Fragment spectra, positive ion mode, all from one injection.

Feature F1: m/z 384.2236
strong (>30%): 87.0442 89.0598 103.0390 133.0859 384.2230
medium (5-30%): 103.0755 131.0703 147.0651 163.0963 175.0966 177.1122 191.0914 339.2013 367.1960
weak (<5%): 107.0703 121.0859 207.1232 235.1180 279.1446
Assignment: Ion C16H34NO9+, likely [M+NH4]+ of C16H30O9; structure open. Eluted at 4.4 min.
Ranked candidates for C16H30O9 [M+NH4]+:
- O=C1COCCOCCOCCOCCOCCOCCOCCO1 (in silico) 19%
- not listed 81%
Peak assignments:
- 87.0442: C4H7O2+
- 89.0598: C4H9O2+
- 103.0390: C4H7O3+
- 103.0755: C5H11O2+
- 131.0703: C6H11O3+
- 133.0859: C6H13O3+
- 147.0651: C6H11O4+
- 163.0963: C7H15O4+
- 175.0966: C8H15O4+
- 177.1122: C8H17O4+
- 191.0914: C8H15O5+ (C8H19NO4 lost)
- 207.1232: C9H19O5+ (C7H15NO4 lost)
- 339.2013: C15H31O8+ (CH3NO lost)
- 367.1960: C16H31O9+ (NH3 lost)
- 384.2230: C16H34NO9+ (precursor)

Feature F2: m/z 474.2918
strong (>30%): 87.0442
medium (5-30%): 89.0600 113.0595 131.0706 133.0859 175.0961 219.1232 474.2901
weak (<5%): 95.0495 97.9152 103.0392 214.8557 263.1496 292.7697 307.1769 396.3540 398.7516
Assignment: Ion C20H44NO11+, likely [M+NH4]+ of C20H40O11; structure open. Class: Organooxygen compounds. Eluted at 4.4 min.
Ranked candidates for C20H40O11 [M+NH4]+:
- CC(=O)OCCOCCOCCOCCOCCOCCOCCOCCOCCO (in silico) 23%
- not listed 77%
Peak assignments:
- 87.0442: C4H7O2+
- 89.0600: C4H9O2+
- 103.0392: C4H7O3+
- 113.0595: C6H9O2+
- 131.0706: C6H11O3+
- 133.0859: C6H13O3+
- 175.0961: C8H15O4+
- 219.1232: C10H19O5+
- 474.2901: C20H44NO11+ (precursor)

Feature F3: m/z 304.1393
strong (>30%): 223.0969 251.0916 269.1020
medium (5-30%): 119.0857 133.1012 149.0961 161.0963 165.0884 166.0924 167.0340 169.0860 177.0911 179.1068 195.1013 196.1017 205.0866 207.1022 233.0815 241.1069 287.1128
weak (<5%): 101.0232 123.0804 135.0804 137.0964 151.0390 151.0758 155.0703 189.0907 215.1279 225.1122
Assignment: Ion C13H22NO7+, likely [M+NH4]+ of C13H18O7; structure open. Eluted at 4.5 min.
Peak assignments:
- 119.0857: C9H11+ (C4H11NO7 lost)
- 133.1012: C10H13+ (C3H9NO7 lost)
- 149.0961: C10H13O+ (C3H9NO6 lost)
- 161.0963: C11H13O+ (C2H9NO6 lost)
- 167.0340: C8H7O4+ (C5H15NO3 lost)
- 169.0860: C9H13O3+ (C4H9NO4 lost)
- 177.0911: C11H13O2+ (C2H9NO5 lost)
- 179.1068: C11H15O2+ (C2H7NO5 lost)
- 195.1013: C11H15O3+ (C2H7NO4 lost)
- 205.0866: C12H13O3+ (CH9NO4 lost)
- 207.1022: C12H15O3+ (CH7NO4 lost)
- 223.0969: C12H15O4+ (CH7NO3 lost)
- 225.1122: C12H17O4+ (CH5NO3 lost)
- 233.0815: C13H13O4+ (H9NO3 lost)
- 241.1069: C12H17O5+ (CH5NO2 lost)
- 251.0916: C13H15O5+ (2 H2O + NH3 lost)
- 269.1020: C13H17O6+ (H2O + NH3 lost)
- 287.1128: C13H19O7+ (NH3 lost)

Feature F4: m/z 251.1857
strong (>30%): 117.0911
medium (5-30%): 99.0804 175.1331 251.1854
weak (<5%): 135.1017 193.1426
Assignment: Ion C12H27O5+, likely [M+H]+ of C12H26O5; structure open. Class: Organooxygen compounds. Eluted at 4.5 min.
Ranked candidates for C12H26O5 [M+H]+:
- CC(O)COCC(C)OC(C)COCC(C)O 29%
- Tetrapropylene glycol, CC(O)COC(C)COC(C)COC(C)CO 18%
- CC(O)COC(C)COCC(C)OCC(C)O 17%
- 1-[2-[2-(2-hydroxypropoxy)propoxy]propoxy]propan-2-ol, CC(O)COCC(C)OCC(C)OCC(C)O 9%
- 3-[3-[3-(3-hydroxypropoxy)propoxy]propoxy]propan-1-ol, OCCCOCCCOCCCOCCCO 9%
- not listed 18%
Peak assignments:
- 99.0804: C6H11O+ (C6H16O4 lost)
- 117.0911: C6H13O2+ (C6H14O3 lost)
- 135.1017: C6H15O3+ (C6H12O2 lost)
- 175.1331: C9H19O3+ (C3H8O2 lost)
- 251.1854: C12H27O5+ (precursor)

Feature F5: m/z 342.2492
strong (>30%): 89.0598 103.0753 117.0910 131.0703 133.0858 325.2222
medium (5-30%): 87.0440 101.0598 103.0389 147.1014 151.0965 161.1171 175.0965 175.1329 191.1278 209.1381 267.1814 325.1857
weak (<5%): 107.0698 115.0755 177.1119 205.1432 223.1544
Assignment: Ion C15H36NO7+, likely [M+NH4]+ of C15H32O7; structure open. Class: Organooxygen compounds. Eluted at 4.5 min.
Ranked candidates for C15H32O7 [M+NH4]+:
- OCCCOCCCOCCCOCCOCCOCCO (in silico) 6%
- CC(O)COC(C)COC(C)COCCOCCOCCO (in silico) 4%
- CC(CO)OCC(C)OCC(C)OCCOCCOCCO (in silico) 4%
- not listed 86%
Peak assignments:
- 87.0440: C4H7O2+
- 89.0598: C4H9O2+
- 101.0598: C5H9O2+
- 103.0389: C4H7O3+
- 103.0753: C5H11O2+
- 117.0910: C6H13O2+
- 131.0703: C6H11O3+
- 133.0858: C6H13O3+
- 147.1014: C7H15O3+ (C8H21NO4 lost)
- 151.0965: C6H15O4+ (C9H21NO3 lost)
- 161.1171: C8H17O3+ (C7H19NO4 lost)
- 175.0965: C8H15O4+ (C7H21NO3 lost)
- 175.1329: C9H19O3+ (C6H17NO4 lost)
- 177.1119: C8H17O4+ (C7H19NO3 lost)
- 209.1381: C9H21O5+ (C6H15NO2 lost)
- 325.2222: C15H33O7+ (NH3 lost)

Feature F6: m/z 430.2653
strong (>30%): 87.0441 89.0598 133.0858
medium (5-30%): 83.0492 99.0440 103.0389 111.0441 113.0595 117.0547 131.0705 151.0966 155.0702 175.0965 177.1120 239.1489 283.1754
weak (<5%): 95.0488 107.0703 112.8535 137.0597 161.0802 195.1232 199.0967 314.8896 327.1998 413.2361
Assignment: Ion C18H40NO10+, likely [M+NH4]+ of C18H36O10; structure open. Class: Organooxygen compounds. Eluted at 4.5 min.
Ranked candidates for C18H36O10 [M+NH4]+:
- COC(=O)CCOCCOCCOCCOCCOCCOCCOCCO 10%
- O=C(O)CCCOCCOCCOCCOCCOCCOCCOCCO (in silico) 6%
- CC(=O)C(O)COCCOCCOCCOCCOCCOCCOCCO (in silico) 3%
- not listed 81%
Peak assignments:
- 83.0492: C5H7O+
- 87.0441: C4H7O2+
- 89.0598: C4H9O2+
- 99.0440: C5H7O2+
- 103.0389: C4H7O3+
- 107.0703: C4H11O3+
- 111.0441: C6H7O2+
- 113.0595: C6H9O2+
- 117.0547: C5H9O3+
- 131.0705: C6H11O3+
- 133.0858: C6H13O3+
- 137.0597: C8H9O2+
- 151.0966: C6H15O4+
- 155.0702: C8H11O3+
- 175.0965: C8H15O4+
- 177.1120: C8H17O4+
- 239.1489: C10H23O6+ (C8H17NO4 lost)
- 283.1754: C12H27O7+ (C6H13NO3 lost)

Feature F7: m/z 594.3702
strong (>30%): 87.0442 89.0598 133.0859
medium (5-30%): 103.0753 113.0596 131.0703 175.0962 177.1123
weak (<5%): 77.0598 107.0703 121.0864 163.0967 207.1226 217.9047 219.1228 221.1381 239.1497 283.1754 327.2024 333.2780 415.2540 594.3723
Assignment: Ion C25H56NO14+, likely [M+NH4]+ of C25H52O14; structure open. Eluted at 4.6 min.
Peak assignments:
- 87.0442: C4H7O2+
- 89.0598: C4H9O2+
- 103.0753: C5H11O2+
- 113.0596: C6H9O2+
- 121.0864: C5H13O3+
- 131.0703: C6H11O3+
- 133.0859: C6H13O3+
- 163.0967: C7H15O4+
- 175.0962: C8H15O4+
- 177.1123: C8H17O4+
- 207.1226: C9H19O5+
- 219.1228: C10H19O5+
- 283.1754: C12H27O7+
- 415.2540: C18H39O10+ (C7H17NO4 lost)
- 594.3723: C25H56NO14+ (precursor)

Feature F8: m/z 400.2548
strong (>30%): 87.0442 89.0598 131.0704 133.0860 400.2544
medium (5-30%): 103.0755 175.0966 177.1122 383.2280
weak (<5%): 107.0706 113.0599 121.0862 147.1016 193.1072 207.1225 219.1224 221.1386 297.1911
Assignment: Ion C17H38NO9+, likely [M+NH4]+ of C17H34O9; structure open. Eluted at 4.6 min.
Ranked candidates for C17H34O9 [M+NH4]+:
- COCCOCCOCCOCCOCCOCCOCCC(=O)OC 30%
- not listed 70%
Peak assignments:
- 87.0442: C4H7O2+
- 89.0598: C4H9O2+
- 103.0755: C5H11O2+
- 131.0704: C6H11O3+
- 133.0860: C6H13O3+
- 175.0966: C8H15O4+
- 177.1122: C8H17O4+
- 219.1224: C10H19O5+ (C7H19NO4 lost)
- 383.2280: C17H35O9+ (NH3 lost)
- 400.2544: C17H38NO9+ (precursor)

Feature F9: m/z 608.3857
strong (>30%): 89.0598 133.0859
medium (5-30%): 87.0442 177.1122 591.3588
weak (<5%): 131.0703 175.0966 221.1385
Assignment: Level 3: C26H54O14 | [M+NH4]+ | HO-PEG13-OH or isomer | OCCOCCOCCOCCOCCOCCOCCOCCOCCOCCOCCOCCOCCO. Eluted at 4.6 min.
Peak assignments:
- 87.0442: C4H7O2+
- 89.0598: C4H9O2+
- 133.0859: C6H13O3+
- 177.1122: C8H17O4+
- 221.1385: C10H21O5+

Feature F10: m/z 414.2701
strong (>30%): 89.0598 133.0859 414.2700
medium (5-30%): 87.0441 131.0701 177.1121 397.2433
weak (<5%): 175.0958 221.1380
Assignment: Ion formula C18H40NO9+; adduct and structure open. Eluted at 4.6 min.
Ranked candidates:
- C=COCCOCCOCCOCCOCCOCCOCCOCCO as [M+NH4]+ 45%
- NCCOCCOCCOCCOCCOCCOCCOCCOCCO as [M+H]+ 21%
- CCCC(=O)OCCOCCOCCOCCOCCOCCOCCO as [M+NH4]+ 4%
- not listed 30%
Peak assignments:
- 87.0441: C4H7O2+
- 89.0598: C4H9O2+
- 131.0701: C6H11O3+
- 133.0859: C6H13O3+
- 177.1121: C8H17O4+
- 397.2433: C18H37O9+ (NH3 lost)
- 414.2700: C18H40NO9+ (precursor)

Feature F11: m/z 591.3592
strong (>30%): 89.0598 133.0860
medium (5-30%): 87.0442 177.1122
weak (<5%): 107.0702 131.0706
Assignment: HO-PEG13-OH, C26H54O14, [M+H]+, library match (level 2). SMILES C(COCCOCCOCCOCCOCCOCCOCCOCCOCCO)OCCOCCOCCO. Eluted at 4.6 min.
Peak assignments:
- 87.0442: C4H7O2+
- 89.0598: C4H9O2+ from *CCOCCO
- 131.0706: C6H11O3+
- 133.0860: C6H13O3+ from *CCOCCOCCO
- 177.1122: C8H17O4+ from *CCOCCOCCOCCO

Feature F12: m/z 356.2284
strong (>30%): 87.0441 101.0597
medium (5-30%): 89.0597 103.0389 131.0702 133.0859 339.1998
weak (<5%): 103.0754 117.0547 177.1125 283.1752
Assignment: Ion C15H34NO8+, likely [M+NH4]+ of C15H30O8; structure open. Class: Organooxygen compounds. Eluted at 4.7 min.
Ranked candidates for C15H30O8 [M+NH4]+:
- OCCOCCOCCOCCOCCOCCOCC1CO1 12%
- O=CCCOCCOCCOCCOCCOCCOCCO (in silico) 6%
- CC(=O)COCCOCCOCCOCCOCCOCCO (in silico) 4%
- not listed 78%
Peak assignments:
- 87.0441: C4H7O2+
- 89.0597: C4H9O2+
- 101.0597: C5H9O2+
- 103.0389: C4H7O3+
- 131.0702: C6H11O3+
- 133.0859: C6H13O3+
- 283.1752: C12H27O7+ (C3H7NO lost)

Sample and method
Acquired on: Q Exactive
Study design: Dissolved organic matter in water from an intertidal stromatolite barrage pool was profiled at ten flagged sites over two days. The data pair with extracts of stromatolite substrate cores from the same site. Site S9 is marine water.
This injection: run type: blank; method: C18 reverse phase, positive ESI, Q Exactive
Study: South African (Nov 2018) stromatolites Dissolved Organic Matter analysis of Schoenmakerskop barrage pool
